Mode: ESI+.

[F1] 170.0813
152.071	100	C8H10NO2+ (H2O lost)
134.060	96	C8H8NO+ (2 H2O lost)
115.055	39
79.055	5	C6H7+ (C2H5NO3 lost)
Ion C8H12NO3+, likely [M+H]+ of C8H11NO3; structure open. Confidence 0.91. Eluted at 1.1 min.
Structure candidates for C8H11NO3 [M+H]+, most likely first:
  0.44 pyridoxine, Cc1ncc(CO)c(CO)c1O
  0.56 none of these

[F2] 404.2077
387.180	15	C22H27O6+ (NH3 lost)
267.123	9	C14H19O5+ (C8H11NO lost)
129.055	8	C6H9O3+
121.065	56	C8H9O+
105.070	100	C8H9+
93.070	15	C7H9+
83.050	5	C5H7O+
69.034	5	C4H5O+
Ion C22H30NO6+, likely [M+NH4]+ of C22H26O6; structure open. Confidence 0.95. Eluted at 9.3 min.
Structure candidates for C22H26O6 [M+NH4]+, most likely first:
  0.47 Cc1ccc(C2OC3COC(c4ccc(C)cc4)OC3C(C(O)CO)O2)cc1
  0.09 Cc1ccc(C2OCC(C(O)C(O)C3COC(c4ccc(C)cc4)O3)O2)cc1
  0.04 Cc1ccccc1C1OC2COC(c3ccccc3C)OC2C(C(O)CO)O1
  0.03 Cc1ccc(C2OCC(C3OC(c4ccc(C)cc4)OC3C(O)CO)O2)cc1
  0.37 none of these

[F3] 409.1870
227.079	18	C8H11N4O4+ (C14H14 lost)
205.097	81	C11H13N2O2+
188.071	100	C11H10NO2+
159.092	6	C10H11N2+
146.060	33	C9H8NO+
The ion is C22H25N4O4+. Class: Indoles and derivatives. Confidence 0.99. Eluted at 1.3 min.

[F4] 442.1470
295.094	100
176.057	33	C7H6N5O+ (*Cc1cnc2[nH]c(N)nc(=O)c2n1)
120.045	25	C7H6NO+
C19H19N7O6, seen as [M+H]+; assigned to folic acid, Nc1nc(=O)c2nc(CNc3ccc(C(=O)NC(CCC(=O)O)C(=O)O)cc3)cnc2[nH]1. Class: Carboxylic acids and derivatives. Confidence 0.98. Eluted at 3.4 min.
Structure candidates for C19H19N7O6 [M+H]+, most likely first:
  0.98 folic acid, Nc1nc(=O)c2nc(CNc3ccc(C(=O)NC(CCC(=O)O)C(=O)O)cc3)cnc2[nH]1
  0.02 none of these

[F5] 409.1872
227.079	14
205.097	78	C11H13N2O2+
188.071	100	C11H10NO2+
159.093	4
146.060	30	C9H8NO+
The ion is C22H25N4O4+. Confidence 0.99. Eluted at 1.3 min.

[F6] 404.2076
387.180	17	C22H27O6+ (NH3 lost)
267.123	12	C14H19O5+ (C8H11NO lost)
147.066	7	C6H11O4+
121.065	54	C8H9O+
119.050	5	C8H7O+
105.071	100	C8H9+
93.071	16	C7H9+
83.050	4	C5H7O+
69.034	5	C4H5O+
The ion is C22H30NO6+. Confidence 1.00. Eluted at 9.0 min.

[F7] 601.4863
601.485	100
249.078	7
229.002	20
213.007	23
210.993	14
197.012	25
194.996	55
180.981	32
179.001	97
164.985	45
No confident match or formula. Eluted at 17.4 min.

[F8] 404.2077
387.180	13	C22H27O6+ (NH3 lost)
267.123	10	C14H19O5+ (C8H11NO lost)
147.066	7	C6H11O4+
129.055	6	C6H9O3+
121.065	55	C8H9O+
119.050	11	C8H7O+
105.071	100	C8H9+
93.071	17	C7H9+
85.029	4	C4H5O2+
69.034	5	C4H5O+
Ion C22H30NO6+, likely [M+NH4]+ of C22H26O6; structure open. Confidence 0.96. Eluted at 9.3 min.
Structure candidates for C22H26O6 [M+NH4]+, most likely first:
  0.47 Cc1ccc(C2OC3COC(c4ccc(C)cc4)OC3C(C(O)CO)O2)cc1
  0.09 Cc1ccc(C2OCC(C(O)C(O)C3COC(c4ccc(C)cc4)O3)O2)cc1
  0.04 Cc1ccccc1C1OC2COC(c3ccccc3C)OC2C(C(O)CO)O1
  0.03 Cc1ccc(C2OCC(C3OC(c4ccc(C)cc4)OC3C(O)CO)O2)cc1
  0.37 none of these

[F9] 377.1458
377.146	100	C17H21N4O6+ (precursor)
243.088	80
200.082	8	C11H10N3O+ (C6H11NO5 lost)
198.066	12	C11H8N3O+ (C6H13NO5 lost)
172.087	28	C10H10N3+
69.033	3	C4H5O+
Putatively Riboflavin (C17H20N4O6, [M+H]+): Cc1cc2nc3c(=O)[nH]c(=O)nc-3n(CC(O)C(O)C(O)CO)c2cc1C. Compound class: Pteridines and derivatives. Eluted at 3.9 min.

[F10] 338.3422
338.341	100	C22H44NO+ (precursor)
321.315	17	C22H41O+ (NH3 lost)
149.132	4	C11H17+ (C11H27NO lost)
135.117	7	C10H15+
114.092	8	C6H12NO+
109.102	7	C8H13+
97.101	17	C7H13+
95.085	11	C7H11+
83.086	20	C6H11+
69.070	7	C5H9+
Tentative: FA 22:1 amide (C22H43NO, [M+H]+). Eluted at 18.1 min.

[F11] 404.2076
387.180	18	C22H27O6+ (NH3 lost)
121.065	50	C8H9O+
119.050	27	C8H7O+
105.070	100	C8H9+
93.071	18	C7H9+
69.034	5	C4H5O+
Ion C22H30NO6+, likely [M+NH4]+ of C22H26O6; structure open. Confidence 0.94. Eluted at 9.0 min.
Structure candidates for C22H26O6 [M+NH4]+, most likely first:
  0.47 Cc1ccc(C2OC3COC(c4ccc(C)cc4)OC3C(C(O)CO)O2)cc1
  0.09 Cc1ccc(C2OCC(C(O)C(O)C3COC(c4ccc(C)cc4)O3)O2)cc1
  0.04 Cc1ccccc1C1OC2COC(c3ccccc3C)OC2C(C(O)CO)O1
  0.03 Cc1ccc(C2OCC(C3OC(c4ccc(C)cc4)OC3C(O)CO)O2)cc1
  0.37 none of these

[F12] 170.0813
170.081	37	C8H12NO3+ (precursor)
152.071	99	C8H10NO2+ (H2O lost)
134.060	100	C8H8NO+ (2 H2O lost)
115.055	13
79.055	5	C6H7+ (C2H5NO3 lost)
Ion C8H12NO3+, likely [M+H]+ of C8H11NO3; structure open. Confidence 0.97. Eluted at 1.4 min.
Structure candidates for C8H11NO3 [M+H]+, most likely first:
  0.44 pyridoxine, Cc1ncc(CO)c(CO)c1O
  0.07 2,5-bis(hydroxymethyl)-4-methylpyridin-3-ol, Cc1c(CO)cnc(CO)c1O
  0.05 3-hydroxy-5-(1-hydroxyethyl)-2-methyl-3H-pyridin-4-one, CC1=NC=C(C(C)O)C(=O)C1O
  0.44 none of these

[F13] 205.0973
188.071	100	C11H10NO2+ (NH3 lost)
170.061	8	C11H8NO+ (H2O + NH3 lost)
159.092	11	C10H11N2+ tryptophan immonium
146.060	50	C9H8NO+ (C2H5NO lost)
144.081	23	C10H10N+ (CH3NO2 lost)
143.073	24
132.081	18	C9H10N+ (*Cc1c[nH]c2ccccc12)
130.065	10	C9H8N+ indolylmethyl (quinolinium)
118.065	72	C8H8N+ (*c1c[nH]c2ccccc12)
115.055	13	C9H7+ (C2H6N2O2 lost)
Tryptophan, C11H12N2O2, [M+H]+, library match (level 2). SMILES NC(Cc1c[nH]c2ccccc12)C(=O)O. (Indoles and derivatives). Eluted at 1.3 min.

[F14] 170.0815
170.081	35	C8H12NO3+ (precursor)
152.071	85	C8H10NO2+ (H2O lost)
134.060	100	C8H8NO+ (2 H2O lost)
79.054	4	C6H7+ (C2H5NO3 lost)
Ion C8H12NO3+, likely [M+H]+ of C8H11NO3; structure open. Confidence 0.97. Eluted at 1.6 min.
Structure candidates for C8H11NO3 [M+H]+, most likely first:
  0.43 pyridoxine, Cc1ncc(CO)c(CO)c1O
  0.15 3-hydroxy-5-(1-hydroxyethyl)-2-methyl-1H-pyridin-4-one, Cc1[nH]cc(C(C)O)c(=O)c1O
  0.05 CC1NC=C(C=O)C(CO)=C1O
  0.37 none of these

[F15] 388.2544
371.228	100	C16H35O9+ (NH3 lost)
283.176	3
177.113	26	C8H17O4+ (*CCOCCOCCOCCO)
133.086	44	C6H13O3+ (*CCOCCOCCO)
89.060	72	C4H9O2+ (*CCOCCO)
C16H34O9, seen as [M+NH4]+; assigned to Octaethylene glycol, OCCOCCOCCOCCOCCOCCOCCOCCO. Confidence 0.92. Eluted at 4.0 min.
Structure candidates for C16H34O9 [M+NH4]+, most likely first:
  0.92 Octaethylene glycol, OCCOCCOCCOCCOCCOCCOCCOCCO
  0.08 none of these

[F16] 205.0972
189.074	12
188.071	100	C11H10NO2+ (NH3 lost)
159.092	10	C10H11N2+ tryptophan immonium
146.060	50	C9H8NO+ (C2H5NO lost)
144.081	22	C10H10N+ (CH3NO2 lost)
143.073	22
132.081	18	C9H10N+ (*Cc1c[nH]c2ccccc12)
130.065	9	C9H8N+ indolylmethyl (quinolinium)
118.065	67	C8H8N+ (*c1c[nH]c2ccccc12)
115.055	12	C9H7+ (C2H6N2O2 lost)
C11H12N2O2, seen as [M+H]+. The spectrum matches Tryptophan, NC(Cc1c[nH]c2ccccc12)C(=O)O (MSI level 2). No standard was run, so an isomer is possible. Class: Indoles and derivatives. Eluted at 1.3 min.

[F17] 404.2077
387.180	15	C22H27O6+ (NH3 lost)
267.123	10	C14H19O5+ (C8H11NO lost)
129.055	7	C6H9O3+
121.065	52	C8H9O+
105.070	100	C8H9+
93.071	16	C7H9+
85.029	4	C4H5O2+
69.034	5	C4H5O+
Ion C22H30NO6+, likely [M+NH4]+ of C22H26O6; structure open. Confidence 0.95. Eluted at 9.0 min.
Structure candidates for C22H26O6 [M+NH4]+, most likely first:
  0.47 Cc1ccc(C2OC3COC(c4ccc(C)cc4)OC3C(C(O)CO)O2)cc1
  0.09 Cc1ccc(C2OCC(C(O)C(O)C3COC(c4ccc(C)cc4)O3)O2)cc1
  0.04 Cc1ccccc1C1OC2COC(c3ccccc3C)OC2C(C(O)CO)O1
  0.03 Cc1ccc(C2OCC(C3OC(c4ccc(C)cc4)OC3C(O)CO)O2)cc1
  0.37 none of these

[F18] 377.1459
377.146	100	C17H21N4O6+ (precursor)
243.088	89
216.077	10
200.083	9
198.067	13	C11H8N3O+ (C6H13NO5 lost)
172.087	29	C10H10N3+
69.034	3	C4H5O+
Level 2: Riboflavin | C17H20N4O6 | [M+H]+ | Cc1cc2nc3c(=O)[nH]c(=O)nc-3n(CC(O)C(O)C(O)CO)c2cc1C. Compound class: Organoheterocyclic compounds > Pteridines and derivatives. Eluted at 4.1 min.

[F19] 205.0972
189.074	12
188.071	100	C11H10NO2+ (NH3 lost)
159.092	10	C10H11N2+ tryptophan immonium
146.060	53	C9H8NO+ (C2H5NO lost)
144.081	25	C10H10N+ (CH3NO2 lost)
143.073	24
132.081	19	C9H10N+ (*Cc1c[nH]c2ccccc12)
130.066	11	C9H8N+ indolylmethyl (quinolinium)
118.066	77	C8H8N+ (*c1c[nH]c2ccccc12)
115.055	13	C9H7+ (C2H6N2O2 lost)
Tryptophan, C11H12N2O2, [M+H]+, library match (level 2). SMILES NC(Cc1c[nH]c2ccccc12)C(=O)O. Class: Organoheterocyclic compounds > Indoles and derivatives. Eluted at 1.3 min.

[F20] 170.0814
170.081	25	C8H12NO3+ (precursor)
152.071	68	C8H10NO2+ (H2O lost)
134.061	100	C8H8NO+ (2 H2O lost)
106.066	7	C7H8N+ (CH2O2 + H2O lost)
94.065	5	C6H8N+ (C2H4O3 lost)
77.038	5	C6H5+ (C2H7NO3 lost)
Ion C8H12NO3+, likely [M+H]+ of C8H11NO3; structure open. Confidence 0.81. Eluted at 1.6 min.
Structure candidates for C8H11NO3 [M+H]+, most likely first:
  0.32 pyridoxine, Cc1ncc(CO)c(CO)c1O
  0.05 2,5-bis(hydroxymethyl)-4-methylpyridin-3-ol, Cc1c(CO)cnc(CO)c1O
  0.04 5,6-bis(hydroxymethyl)-2-methylpyridin-3-ol, Cc1nc(CO)c(CO)cc1O
  0.59 none of these

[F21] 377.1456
377.146	100	C17H21N4O6+ (precursor)
243.088	85
216.077	10
200.082	9	C11H10N3O+ (C6H11NO5 lost)
198.067	13	C11H8N3O+ (C6H13NO5 lost)
172.087	27	C10H10N3+
69.034	3	C4H5O+
[M+H]+ of Riboflavin (C17H20N4O6); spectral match. Cc1cc2nc3c(=O)[nH]c(=O)nc-3n(CC(O)C(O)C(O)CO)c2cc1C. Class: Organoheterocyclic compounds > Pteridines and derivatives. Eluted at 4.1 min.

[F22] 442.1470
295.094	100
176.057	30	C7H6N5O+ (*Cc1cnc2[nH]c(N)nc(=O)c2n1)
120.045	19	C7H6NO+
C19H19N7O6, seen as [M+H]+; assigned to folic acid, Nc1nc(=O)c2nc(CNc3ccc(C(=O)NC(CCC(=O)O)C(=O)O)cc3)cnc2[nH]1. Class: Carboxylic acids and derivatives. Confidence 0.98. Eluted at 3.4 min.
Structure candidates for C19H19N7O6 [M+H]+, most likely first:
  0.98 folic acid, Nc1nc(=O)c2nc(CNc3ccc(C(=O)NC(CCC(=O)O)C(=O)O)cc3)cnc2[nH]1
  0.02 none of these

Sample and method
Acquired on: impact II
Run type: blank
Study: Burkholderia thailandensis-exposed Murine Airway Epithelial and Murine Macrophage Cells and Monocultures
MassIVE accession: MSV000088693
